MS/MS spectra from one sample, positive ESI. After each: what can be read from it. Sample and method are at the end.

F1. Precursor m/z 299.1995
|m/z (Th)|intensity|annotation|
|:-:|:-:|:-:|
|299.200|100|C18H28NaO2+ (precursor)|
|283.175|6||
|147.117|6|C11H15+ (C7H13NaO2 lost)|
|146.104|8||
|145.101|60|C11H13+ (C7H15NaO2 lost)|
|133.086|7||
|131.086|7|C10H11+ (C8H17NaO2 lost)|
|131.049|7|C9H7O+ (C9H21NaO lost)|
|95.086|5|C7H11+|
|89.060|17||
Result: Ion formula C18H28NaO2+; adduct and structure open. Another ion of the same compound would help confirm this. Confidence 0.93. Observed at 4.6 min.

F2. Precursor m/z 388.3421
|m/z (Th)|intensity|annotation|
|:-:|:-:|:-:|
|371.260|78||
|353.248|76||
|325.276|100|C20H37O3+ (C2H9NO lost)|
|307.269|50||
|289.252|44|C20H33O+ (C2H13NO3 lost)|
|109.101|55|C8H13+|
|95.086|72|C7H11+|
|83.086|48|C6H11+|
|81.070|51|C6H9+|
|74.097|82||
Result: Ion formula C22H46NO4+; adduct and structure open. Confidence 0.91. Observed at 4.7 min.

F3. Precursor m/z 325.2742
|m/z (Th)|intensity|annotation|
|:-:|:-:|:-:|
|307.263|26|C20H35O2+ (H2O lost)|
|137.133|26|C10H17+ (C10H20O3 lost)|
|135.117|33|C10H15+ (C10H22O3 lost)|
|123.117|50|C9H15+|
|121.101|60|C9H13+|
|109.101|79|C8H13+|
|95.086|100|C7H11+|
|83.086|71|C6H11+|
|81.070|66|C6H9+|
|69.070|58|C5H9+|
Result: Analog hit: FA 16:1 | [M+H]+ | delta +70.0419 | +C4H6O. So [M+H]+ of C20H36O3. The formula is firmer than the structure. May be an in-source fragment of F2. Observed at 4.7 min.

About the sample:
Organism or sample type: Mus musculus
MS platform: Q Exactive
Strain: C57BL/6N
Method: C18 UHPLC, Q Exactive, positive mode
Material: feces
Project: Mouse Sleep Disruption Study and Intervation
Keywords: Sleep Disruption
